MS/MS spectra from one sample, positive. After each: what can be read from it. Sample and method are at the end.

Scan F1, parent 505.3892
55.0551 | 26 C4H7+
57.0708 | 31 C4H9+
67.0551 | 34 C5H7+
69.0707 | 29 C5H9+
71.0864 | 19 C5H11+
79.0550 | 21 C6H7+
81.0342 | 59 C5H5O+
81.0706 | 40 C6H9+
83.0863 | 33 C6H11+
85.1019 | 10 C6H13+
91.0548 | 19 C7H7+
93.0705 | 22 C7H9+
95.0498 | 15 C6H7O+
95.0861 | 24 C7H11+
97.1018 | 15 C7H13+
121.1016 | 11 C9H13+
193.1225 | 20 C12H17O2+
505.3892 | 100 precursor
Call: Composition C31H53O5+; not identified further. (p = 0.97). Energy setting: 27.5.

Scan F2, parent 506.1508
55.0551 | 23 C4H7+
69.0344 | 36 C4H5O+
81.0344 | 25 C5H5O+
83.0499 | 99 C5H7O+
85.0291 | 26 C4H5O2+
93.0342 | 26 C6H5O+
97.0289 | 48 C5H5O2+
109.0286 | 18 C6H5O2+
111.0444 | 53 C6H7O2+
121.0285 | 24 C7H5O2+
127.0393 | 28 C6H7O3+
139.0391 | 100 C7H7O3+
145.0494 | 17 C6H9O4+
147.0442 | 17 C9H7O2+
157.0498 | 48 C7H9O4+
301.0923 | 50 C13H17O8+
303.0116 | 22
319.1022 | 39 C13H19O9+
Call: C20H28NO14+; most likely C20H24O14 as [M+NH4]+. No structure assigned. (p = 0.96). Energy setting: 27.5.

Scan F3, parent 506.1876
69.0343 | 4
85.0292 | 9 C4H5O2+
91.0548 | 5 C7H7+
97.0290 | 4 C5H5O2+
119.0494 | 19 C8H7O+
139.0394 | 2
145.0497 | 4
147.0442 | 100 C9H7O2+
165.0548 | 46 C9H9O3+
Call: C21H32NO13+; most likely C21H28O13 as [M+NH4]+. No structure assigned. Class: Cinnamic acids and derivatives. (p = 1.00). Energy setting: 27.5.
Structure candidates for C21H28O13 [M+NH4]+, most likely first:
  O=C(C=Cc1ccc(OC2OC(CO)C(O)C(O)C2O)cc1)OC1OC(CO)C(O)C(O)C1O (in silico), p=0.20
  none of these, p=0.80

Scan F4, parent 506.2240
57.0344 | 5 C3H5O+
61.0293 | 7 C2H5O2+
69.0344 | 17 C4H5O+
73.0291 | 3
81.0343 | 8 C5H5O+
85.0291 | 100 C4H5O2+
91.0394 | 4 C3H7O3+
97.0290 | 32 C5H5O2+
99.0446 | 5 C5H7O2+
105.0704 | 12 C8H9+
109.0290 | 11 C6H5O2+
124.0523 | 13 C7H8O2+•
127.0394 | 22 C6H7O3+
133.0651 | 8 C9H9O+
137.0599 | 16 C8H9O2+
145.0497 | 52 C6H9O4+
163.0603 | 14 C6H11O5+
165.0914 | 46 C10H13O2+
Call: C22H36NO12+; most likely C22H32O12 as [M+NH4]+. No structure assigned. (p = 0.99). Energy setting: 27.5.
Structure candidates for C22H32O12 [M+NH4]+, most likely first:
  Eugenol gentiobioside, C=CCc1ccc(OC2OC(COC3OC(CO)C(O)C(O)C3O)C(O)C(O)C2O)c(OC)c1, p=0.48
  none of these, p=0.52

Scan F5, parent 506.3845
93.0704 | 23 C7H9+
95.0861 | 27 C7H11+
105.0701 | 24 C8H9+
107.0861 | 37 C8H11+
109.1016 | 20 C8H13+
119.0859 | 55 C9H11+
121.1014 | 29 C9H13+
131.0856 | 27 C10H11+
133.1012 | 41 C10H13+
145.1012 | 35 C11H13+
147.1169 | 58 C11H15+
159.1172 | 25 C12H15+
187.1485 | 52 C14H19+
201.1638 | 100 C15H21+
205.1587 | 71 C14H21O+
407.3320 | 38 C29H43O+
425.3414 | 28 C29H45O2+
453.3433 | 33
Call: Composition C30H52NO5+; not identified further. Class: Prenol lipids. (p = 1.00). Energy setting: 27.5.

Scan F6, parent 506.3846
81.0705 | 24 C6H9+
91.0549 | 24 C7H7+
93.0706 | 37 C7H9+
105.0703 | 39 C8H9+
107.0861 | 63 C8H11+
109.1015 | 24 C8H13+
119.0858 | 30 C9H11+
121.1015 | 43 C9H13+
133.1016 | 26 C10H13+
135.1170 | 63 C10H15+
145.1015 | 24 C11H13+
147.1171 | 31 C11H15+
149.1327 | 100 C11H17+
171.1170 | 23 C13H15+
185.1325 | 22 C14H17+
407.3307 | 22 C29H43O+
442.3381 | 22
453.3385 | 59 C30H45O3+
Call: Composition C30H52NO5+; not identified further. (p = 1.00). Energy setting: 27.5.

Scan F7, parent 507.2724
67.0551 | 43 C5H7+
69.0708 | 14 C5H9+
79.0550 | 31 C6H7+
81.0706 | 50 C6H9+
91.0548 | 19 C7H7+
93.0705 | 38 C7H9+
95.0861 | 39 C7H11+
98.9848 | 57 H4O4P+
105.0705 | 11 C8H9+
107.0860 | 19 C8H11+
109.1018 | 15 C8H13+
119.0857 | 12 C9H11+
121.1015 | 16 C9H13+
135.1170 | 13 C10H15+
155.0106 | 18 C3H8O5P+
261.2212 | 16 C18H29O+
317.2477 | 14 C21H33O2+
335.2581 | 100 C21H35O3+
Call: [M+H]+ of LPG 18:3, C24H43O9P. (p = 0.90). Energy setting: 27.5.

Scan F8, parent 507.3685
81.0707 | 49 C6H9+
91.0548 | 39 C7H7+
93.0705 | 50 C7H9+
95.0862 | 68 C7H11+
105.0704 | 62 C8H9+
107.0861 | 75 C8H11+
119.0858 | 100 C9H11+
121.1013 | 53 C9H13+
133.1014 | 74 C10H13+
135.1169 | 34 C10H15+
137.0597 | 33 C8H9O2+
145.1012 | 36 C11H13+
147.1173 | 40 C11H15+
159.1174 | 50 C12H15+
173.1329 | 43 C13H17+
187.1487 | 34 C14H19+
203.1796 | 81 C15H23+
221.1542 | 35 C14H21O2+
Call: C30H51O6+; most likely C30H50O6 as [M+H]+. No structure assigned. Class: Steroids and steroid derivatives. (p = 0.99). Energy setting: 27.5.

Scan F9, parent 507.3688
55.0551 | 32 C4H7+
81.0706 | 32 C6H9+
93.0704 | 35 C7H9+
95.0861 | 36 C7H11+
105.0704 | 41 C8H9+
107.0860 | 41 C8H11+
109.1017 | 35 C8H13+
119.0859 | 52 C9H11+
121.1015 | 46 C9H13+
133.1013 | 41 C10H13+
145.1013 | 36 C11H13+
147.1171 | 33 C11H15+
159.1171 | 32 C12H15+
187.1481 | 43 C14H19+
205.1588 | 54 C14H21O+
223.1693 | 36 C14H23O2+
471.3524 | 38
489.3600 | 100 C30H49O5+
Call: Composition C30H51O6+; not identified further. (p = 1.00). Energy setting: 27.5.

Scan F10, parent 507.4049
55.0551 | 20 C4H7+
57.0708 | 39 C4H9+
67.0551 | 63 C5H7+
69.0707 | 25 C5H9+
71.0863 | 28 C5H11+
79.0549 | 28 C6H7+
81.0706 | 67 C6H9+
83.0862 | 23 C6H11+
85.1019 | 15 C6H13+
91.0548 | 15 C7H7+
93.0705 | 37 C7H9+
95.0861 | 39 C7H11+
107.0859 | 21 C8H11+
109.1015 | 22 C8H13+
121.1015 | 12 C9H13+
149.1327 | 26 C11H17+
159.1170 | 10 C12H15+
507.4058 | 100 precursor
Call: Tentative composition C31H55O5+. Energy setting: 27.5.

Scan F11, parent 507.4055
55.0551 | 17 C4H7+
57.0708 | 48 C4H9+
67.0551 | 56 C5H7+
69.0707 | 23 C5H9+
71.0863 | 31 C5H11+
79.0550 | 22 C6H7+
81.0706 | 80 C6H9+
83.0862 | 26 C6H11+
85.1020 | 16 C6H13+
91.0549 | 19 C7H7+
93.0705 | 34 C7H9+
95.0861 | 38 C7H11+
97.1018 | 12 C7H13+
107.0861 | 19 C8H11+
109.1015 | 18 C8H13+
121.1015 | 11 C9H13+
149.1324 | 23 C11H17+
507.4055 | 100 precursor
Call: Tentative composition C31H55O5+. Energy setting: 27.5.

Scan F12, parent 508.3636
93.0704 | 22 C7H9+
95.0860 | 22 C7H11+
99.0810 | 100 C6H11O+
105.0704 | 21 C8H9+
107.0860 | 30 C8H11+
109.1016 | 19 C8H13+
119.0856 | 24 C9H11+
121.1019 | 27 C9H13+
127.0756 | 58 C7H11O2+
131.0860 | 19 C10H11+
133.1014 | 21 C10H13+
145.1012 | 25 C11H13+
173.1330 | 18 C13H17+
187.1480 | 30 C14H19+
205.1595 | 26 C14H21O+
437.3048 | 20 C29H41O3+
455.3157 | 47 C29H43O4+
473.3253 | 18
Call: Tentative composition C29H50NO6+. (p = 0.83). Energy setting: 27.5.

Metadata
Study organism: Rosa multiflora
Mass spectrometer: Q Exactive
Study: Reference metabolome of Rosa multiflora, several tissues, redundant spectra removed
